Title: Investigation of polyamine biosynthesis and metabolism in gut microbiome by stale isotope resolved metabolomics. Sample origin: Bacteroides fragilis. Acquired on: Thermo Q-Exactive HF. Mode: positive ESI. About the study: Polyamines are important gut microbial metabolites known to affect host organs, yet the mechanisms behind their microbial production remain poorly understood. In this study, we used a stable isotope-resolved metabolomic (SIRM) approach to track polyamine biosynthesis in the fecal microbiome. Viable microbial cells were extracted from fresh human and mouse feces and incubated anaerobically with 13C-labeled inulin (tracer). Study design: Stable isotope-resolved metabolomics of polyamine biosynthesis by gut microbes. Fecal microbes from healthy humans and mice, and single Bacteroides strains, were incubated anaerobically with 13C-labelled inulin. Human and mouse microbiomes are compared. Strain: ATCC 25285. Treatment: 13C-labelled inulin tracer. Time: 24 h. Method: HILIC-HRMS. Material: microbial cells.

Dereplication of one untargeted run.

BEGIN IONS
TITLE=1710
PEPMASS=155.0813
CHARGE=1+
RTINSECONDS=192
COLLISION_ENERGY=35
70.0658 11 C4H8N+ (C3H3NO2 lost)
82.0657 3 C5H8N+ (C2H3NO2 lost)
95.0607 1 C5H7N2+ (C2H4O2 lost)
98.0604 4 C5H8NO+ (C2H3NO lost)
99.0921 3 C5H11N2+ (C2O2 lost)
109.0763 1
110.0604 1 C6H8NO+ (CH3NO lost)
110.0715 2
127.0867 14 C6H11N2O+ (CO lost)
137.0709 2 C7H9N2O+ (H2O lost)
155.0814 100 C7H11N2O2+ (precursor)
END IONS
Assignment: Composition C7H11N2O2+; not identified further. Class: Carboxylic acids and derivatives. Possibly formed in the source. (p = 1.00)

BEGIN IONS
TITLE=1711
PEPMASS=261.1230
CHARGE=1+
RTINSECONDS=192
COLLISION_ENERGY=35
70.0658 66 C4H8N+
84.0449 9
84.0813 6
86.0605 9
86.0969 42
98.0605 12 C5H8NO+
107.0494 30 C7H7O+
113.0711 4 C5H9N2O+
120.0809 19
130.0500 20
132.1019 4
136.0757 95 C8H10NO+
137.0790 4
143.1179 5
147.0439 8 C9H7O2+
147.0764 25
148.0603 3
150.0584 4
154.0737 8
155.0814 23 C7H11N2O2+
167.0815 6
175.0865 3
188.1069 5 C12H14NO+ (C2H3NO2 lost)
197.1283 7
200.2008 10
202.1073 3
203.0815 6
213.0864 3
215.1178 5
233.1283 14 C13H17N2O2+ (CO lost)
245.0919 7
261.1232 100 C14H17N2O3+ (precursor)
END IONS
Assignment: [M+H]+ of C14H16N2O3. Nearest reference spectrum cyclo(tyrosyl-prolyl), O=C1C(Cc2ccc(O)cc2)N=C(O)C2CCCN12; the fit is partial, so an isomer is as likely.

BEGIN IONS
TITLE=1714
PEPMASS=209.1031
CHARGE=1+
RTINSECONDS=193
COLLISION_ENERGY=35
70.0658 11 C4H8N+
81.0705 2 C6H9+
82.0531 6
84.0450 2 C4H6NO+
95.0608 1
95.0858 3 C7H11+
98.0602 1
110.0716 37 C5H8N3+ (C4H5NO2 lost)
111.0753 1
120.0810 6 C8H10N+ (CH3N3O2 lost)
125.0709 2 C6H9N2O+ (C3H4N2O lost)
131.0847 1
136.0870 29 C7H10N3+ (C2H3NO2 lost)
137.0904 1
138.0663 2 C6H8N3O+ (C3H5NO lost)
144.0654 3
147.0803 6 C8H9N3+•
148.0870 2 C8H10N3+ (CH3NO2 lost)
164.0819 7 C8H10N3O+ (CH3NO lost)
164.1069 1
166.0612 16 C7H8N3O2+ (C2H5N lost)
166.0862 1
167.0927 1
181.0972 12
181.1083 32 C8H13N4O+ (CO lost)
182.1005 2
192.0767 12 C9H10N3O2+ (NH3 lost)
209.1031 100 C9H13N4O2+ (precursor)
END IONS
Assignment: Composition C9H13N4O2+; not identified further. Class: Carboxylic acids and derivatives. (p = 1.00)

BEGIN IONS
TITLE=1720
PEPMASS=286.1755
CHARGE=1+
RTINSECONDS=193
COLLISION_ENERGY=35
56.0502 6 C3H6N+
57.0706 9 C4H9+
60.0451 10 C2H6NO+
69.0705 5 C5H9+
70.0658 84 C4H8N+
71.0861 5 C5H11+
72.0814 52 C4H10N+
81.0703 7 C6H9+
83.0860 6 C6H11+
84.0811 6 C5H10N+
86.0605 6 C4H8NO+
86.0968 22 C5H12N+
95.0860 6 C7H11+
102.0917 5 C5H12NO+
110.0716 23 C5H8N3+
112.0761 9 C6H10NO+
116.0709 29 C5H10NO2+
123.1169 18 C9H15+
127.0867 100 C6H11N2O+
128.0897 5
130.0652 8 C9H8N+
131.0689 5
132.1014 5 C6H14NO2+
140.0706 5 C7H10NO2+
141.1021 5 C7H13N2O+
143.1177 11 C7H15N2O+
155.0815 50 C7H11N2O2+
183.1127 12 C9H15N2O2+
187.1080 5 C8H15N2O3+ (C5H9NO lost)
202.1077 5 C9H16NO4+ (C4H8N2 lost)
212.1180 9
229.1544 17 C11H21N2O3+ (C2H3NO lost)
240.2683 17
256.2633 67
268.2633 48
286.1760 6 C13H24N3O4+ (precursor)
END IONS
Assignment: Ion C13H24N3O4+, likely [M+H]+ of C13H23N3O4; structure open. (p = 0.94)

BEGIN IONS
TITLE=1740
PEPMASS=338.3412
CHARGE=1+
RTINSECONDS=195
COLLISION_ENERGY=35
55.0550 41 C4H7+
57.0706 54 C4H9+
67.0549 19 C5H7+
69.0705 87 C5H9+
71.0862 39 C5H11+
81.0704 50 C6H9+
83.0860 100 C6H11+
85.1017 25 C6H13+
86.0605 17 C4H8NO+
93.0703 27 C7H9+
95.0859 61 C7H11+
97.0652 24 C6H9O+
97.1015 93 C7H13+
100.0760 30 C5H10NO+
107.0858 21 C8H11+
109.1014 43 C8H13+
111.0807 27 C7H11O+
111.1171 42 C8H15+
114.0916 35 C6H12NO+
121.1013 44 C9H13+
123.1169 27 C9H15+
125.0962 22 C8H13O+
125.1326 16 C9H17+
128.1070 26 C7H14NO+
135.1167 49 C10H15+
137.1322 11 C10H17+
139.1117 20 C9H15O+
142.1224 12 C8H16NO+
149.1324 32 C11H17+
153.1272 13 C10H17O+
156.1382 9 C9H18NO+
163.1480 20 C12H19+
177.1638 11 C13H21+
303.3042 54 C22H39+ (H2O + NH3 lost)
321.3147 56 C22H41O+ (NH3 lost)
338.3412 94 C22H44NO+ (precursor)
END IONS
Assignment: Composition C22H44NO+; not identified further. Class: Fatty Acyls. Possibly formed in the source. (p = 1.00)

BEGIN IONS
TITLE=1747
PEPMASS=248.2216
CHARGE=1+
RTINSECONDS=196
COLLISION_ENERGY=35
57.0706 6 C4H9+
70.0658 4
88.0762 11 C4H10NO+
106.0865 100 C4H12NO2+
248.2220 9 C13H30NO3+ (precursor)
END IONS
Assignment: Composition C13H30NO3+; not identified further. (p = 0.99)

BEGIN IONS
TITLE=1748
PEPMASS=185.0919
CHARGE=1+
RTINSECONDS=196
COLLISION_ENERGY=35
60.0451 7 C2H6NO+
70.0658 39 C4H8N+
72.0814 4 C4H10N+
84.0451 3 C4H6NO+
84.0814 2 C5H10N+
86.0604 7 C4H8NO+ (C4H5NO2 lost)
86.0970 6 C5H12N+ (C3HNO3 lost)
96.0129 2
98.0606 5 C5H8NO+ (C3H5NO2 lost)
102.0918 27 C5H12NO+ (C3HNO2 lost)
107.0608 4 C6H7N2+ (C2H6O3 lost)
108.0811 5 C7H10N+ (CH3NO3 lost)
110.0714 4
111.0920 4 C6H11N2+ (C2H2O3 lost)
112.0759 3 C6H10NO+ (C2H3NO2 lost)
114.0552 3 C5H8NO2+ (C3H5NO lost)
121.0761 7 C7H9N2+ (CH2O2 + H2O lost)
125.0710 6 C6H9N2O+ (C2H4O2 lost)
125.1074 7
126.0551 12 C6H8NO2+ (C2H5NO lost)
137.0710 5 C7H9N2O+ (CH4O2 lost)
139.0866 13 C7H11N2O+ (CH2O2 lost)
139.1222 2
140.0706 9 C7H10NO2+ (CH3NO lost)
140.0816 3
140.1072 2
141.0658 11 C6H9N2O2+ (C2H4O lost)
149.0711 13 C8H9N2O+ (2 H2O lost)
155.0815 2 C7H11N2O2+ (CH2O lost)
157.0970 22 C7H13N2O2+ (CO lost)
166.0862 3
166.0977 4
167.0815 20 C8H11N2O2+ (H2O lost)
168.0477 5
168.1019 5
185.0920 100 C8H13N2O3+ (precursor)
END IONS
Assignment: Composition C8H13N2O3+; not identified further. (p = 0.99)

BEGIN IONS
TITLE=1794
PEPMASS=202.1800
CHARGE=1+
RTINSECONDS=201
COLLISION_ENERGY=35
62.0608 10 C2H8NO+
85.0653 2 C5H9O+
102.0917 37 C5H12NO+
123.1171 3 C9H15+ (C2H9NO2 lost)
146.1174 2 C7H16NO2+ (C4H8 lost)
202.1801 100 C11H24NO2+ (precursor)
END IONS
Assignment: 4-Hydroxy-1-(2-hydroxyethyl)-2,2,6,6-tetramethylpiperidine, C11H23NO2, [M+H]+, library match (level 2). SMILES CC1(C)CC(O)CC(C)(C)N1CCO No standard was run, so an isomer is possible.

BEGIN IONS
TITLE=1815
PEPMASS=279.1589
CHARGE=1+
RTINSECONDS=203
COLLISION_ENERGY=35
57.0707 7 C4H9+
58.0659 9
81.0705 4
116.0708 4
123.1170 9 C9H15+
136.0758 5
149.0234 100 C8H5O3+
150.0265 3
171.1253 10
202.1074 8
216.1233 6
258.1702 5
END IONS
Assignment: Composition C16H23O4+; not identified further. Class: Benzene and substituted derivatives. (p = 1.00).
Chance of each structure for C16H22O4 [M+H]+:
- Dibutyl phthalate, CCCCOC(=O)c1ccccc1C(=O)OCCCC (0.24)
- Diisobutyl phthalate, CC(C)COC(=O)c1ccccc1C(=O)OCC(C)C (0.11)
- Octyl hydrogen phthalate, CCCCCCCCOC(=O)c1ccccc1C(=O)O (0.04)
- something else (0.61)

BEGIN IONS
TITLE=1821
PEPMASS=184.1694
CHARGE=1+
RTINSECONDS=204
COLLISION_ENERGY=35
58.0659 4 C3H8N+
60.0452 3
70.0659 16 C4H8N+
84.0813 7 C5H10N+
86.0966 4
100.8874 3
102.0917 100 C5H12NO+ (C6H10 lost)
110.0715 5
121.0760 5
125.0711 6
125.1076 7
137.0709 4
139.0866 6
141.0660 5
142.0976 4
149.0710 10
156.0772 4
157.0973 8
165.1024 4
166.0868 3
166.0972 6
167.0816 15
184.1696 26 C11H22NO+ (precursor)
END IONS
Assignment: Composition C11H22NO+; not identified further. This ion alone may not settle the call. (p = 0.98)

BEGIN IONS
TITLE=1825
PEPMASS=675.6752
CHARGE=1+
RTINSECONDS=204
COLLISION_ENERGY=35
55.0550 12 C4H7+
57.0706 17 C4H9+
67.0549 9 C5H7+
69.0706 30 C5H9+
71.0862 16 C5H11+
81.0705 22 C6H9+
83.0861 35 C6H11+
85.1017 9 C6H13+
86.0605 6 C4H8NO+
93.0703 8 C7H9+
95.0860 25 C7H11+
97.0653 9 C6H9O+
97.1016 38 C7H13+
100.0761 12 C5H10NO+
107.0858 10 C8H11+
109.1015 16 C8H13+
111.0807 11 C7H11O+
111.1171 21 C8H15+
114.0917 14 C6H12NO+
121.1014 18 C9H13+
123.1170 12 C9H15+
125.0962 9 C8H13O+
125.1327 6 C9H17+
128.1071 10 C7H14NO+
135.1169 22 C10H15+
139.1118 8 C9H15O+
142.1227 6 C8H16NO+
149.1325 18 C11H17+
156.1384 6 C9H18NO+
163.1481 11 C12H19+
177.1638 7 C13H21+
184.1697 6 C11H22NO+
303.3044 31 C22H39+
321.3149 42 C22H41O+
338.3414 100 C22H44NO+
339.3450 10
END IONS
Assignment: Composition C44H87N2O2+; not identified further. Class: Fatty Acyls. (p = 0.99)

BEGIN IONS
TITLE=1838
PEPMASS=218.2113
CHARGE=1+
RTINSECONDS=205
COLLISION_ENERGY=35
60.0451 2 C2H6NO+
60.9500 1
68.0263 1
70.0659 6 C4H8N+
70.8810 1
70.9595 1
71.0691 2
71.0861 1 C5H11+
72.0815 13 C4H10N+
74.0607 8 C3H8NO+
76.9332 1
76.9886 1
77.0496 1
86.0970 9 C5H12N+
88.0763 5 C4H10NO+
90.0555 2 C3H8NO2+
98.9122 1
101.0714 1
102.0919 2 C5H12NO+
106.0866 6 C4H12NO2+
113.0600 4
118.0867 3 C5H12NO2+
130.0499 1
132.1020 2 C6H14NO2+ (C6H14 lost)
141.0007 1
155.0811 1
173.1285 4
200.2007 7 C12H26NO+ (H2O lost)
218.2114 100 C12H28NO2+ (precursor)
END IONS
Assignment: Composition C12H28NO2+; not identified further. (p = 0.99)

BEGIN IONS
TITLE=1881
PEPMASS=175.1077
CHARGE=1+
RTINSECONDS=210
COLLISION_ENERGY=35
64.9899 5
72.0814 100 C4H10N+
84.0448 12 C4H6NO+ (C3H9NO2 lost)
86.0606 9 C4H8NO+ (C3H7NO2 lost)
86.0970 11 C5H12N+ (C2H3NO3 lost)
88.0220 11
112.0760 53 C6H10NO+ (CH5NO2 lost)
118.0865 30 C5H12NO2+ (C2H3NO lost)
123.9991 5
129.1023 33 C6H13N2O+ (CH2O2 lost)
130.0322 22
130.0863 45 C6H12NO2+ (CH3NO lost)
132.0810 9
158.0814 19 C7H12NO3+ (NH3 lost)
175.1080 11 C7H15N2O3+ (precursor)
END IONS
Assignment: Composition C7H15N2O3+; not identified further. This ion alone may not settle the call. (p = 0.91)

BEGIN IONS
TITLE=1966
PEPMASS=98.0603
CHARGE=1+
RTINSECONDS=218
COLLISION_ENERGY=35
56.0501 3 C3H6N+ (C2H2O lost)
69.0455 4
70.0657 10 C4H8N+ (CO lost)
81.0452 4
88.1078 3
98.0605 100 C5H8NO+ (precursor)
END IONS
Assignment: Composition C5H8NO+; not identified further. Possibly formed in the source. (p = 0.92)

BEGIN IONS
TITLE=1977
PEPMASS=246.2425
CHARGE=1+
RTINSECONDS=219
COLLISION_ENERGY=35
57.0706 1 C4H9+
62.0607 2
70.0658 5
72.0814 5
73.0290 2 C3H5O2+
84.0813 1
85.0653 1 C5H9O+
86.0969 23
87.1003 4
88.0762 6
100.8799 1
102.0917 10
106.0866 12
118.0864 1
123.1167 1
129.1023 4
130.0498 1
132.1023 1
133.0606 1
143.1178 3
146.1176 15
147.0763 1
166.0866 1
183.1129 2
184.2061 1 C12H26N+ (C2H6O2 lost)
187.1077 1
195.1870 1
202.2166 1
206.1729 1
209.2005 1
228.1342 1
228.2320 7 C14H30NO+ (H2O lost)
229.1182 1
229.2350 1
246.2425 100 C14H32NO2+ (precursor)
END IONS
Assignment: Composition C14H32NO2+; not identified further. (p = 1.00)

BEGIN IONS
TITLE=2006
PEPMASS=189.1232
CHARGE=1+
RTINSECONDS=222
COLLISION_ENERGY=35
64.0078 4
72.0814 27 C4H10N+
72.9907 3
86.0605 25 C4H8NO+
86.0969 100 C5H12N+
116.0709 4 C5H10NO2+ (C3H7NO lost)
118.0865 17 C5H12NO2+ (C3H5NO lost)
119.0276 5
132.1019 40 C6H14NO2+ (C2H3NO lost)
143.1178 40 C7H15N2O+ (CH2O2 lost)
144.0804 3
149.0235 4
189.1221 6 C8H17N2O3+ (precursor)
END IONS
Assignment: Ion C8H17N2O3+, likely [M+H]+ of C8H16N2O3; structure open. Class: Carboxylic acids and derivatives. (p = 0.93).
Chance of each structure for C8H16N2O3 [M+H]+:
- Gly-Ile, CCC(C)C(NC(=O)CN)C(=O)O (0.13)
- Gly-Leu, CC(C)CC(NC(=O)CN)C(=O)O (0.12)
- something else (0.75)

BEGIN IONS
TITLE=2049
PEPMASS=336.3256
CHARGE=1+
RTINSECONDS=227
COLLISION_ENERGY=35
55.0550 24 C4H7+
57.0706 25 C4H9+
67.0549 52 C5H7+
69.0706 76 C5H9+
71.0861 20 C5H11+
79.0549 12 C6H7+
81.0705 91 C6H9+
83.0861 62 C6H11+
93.0703 19 C7H9+
95.0860 100 C7H11+
97.0651 19 C6H9O+
97.1016 63 C7H13+
100.0761 19 C5H10NO+
105.0700 12 C8H9+
107.0858 24 C8H11+
109.1014 87 C8H13+
111.0806 17 C7H11O+
111.1171 19 C8H15+
114.0914 23 C6H12NO+
119.0857 18 C9H11+
120.0809 18 C8H10N+
121.1013 42 C9H13+
123.1170 54 C9H15+
128.1066 12 C7H14NO+
133.1012 29 C10H13+
135.1170 34 C10H15+
137.1326 28 C10H17+
147.1168 20 C11H15+
149.1324 23 C11H17+
161.1324 23 C12H17+
163.1478 15 C12H19+
175.1480 19 C13H19+
205.1951 12 C15H25+
301.2888 45 C22H37+ (H2O + NH3 lost)
319.2996 86 C22H39O+ (NH3 lost)
336.3251 31 C22H42NO+ (precursor)
END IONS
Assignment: Ion C22H42NO+, likely [M+H]+ of C22H41NO; structure open. (p = 0.93)

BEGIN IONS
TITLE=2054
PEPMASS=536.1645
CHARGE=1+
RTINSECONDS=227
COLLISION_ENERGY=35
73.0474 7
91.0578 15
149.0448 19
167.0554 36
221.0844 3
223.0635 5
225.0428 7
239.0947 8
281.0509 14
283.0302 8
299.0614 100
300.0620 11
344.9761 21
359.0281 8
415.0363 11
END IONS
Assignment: Unassigned.
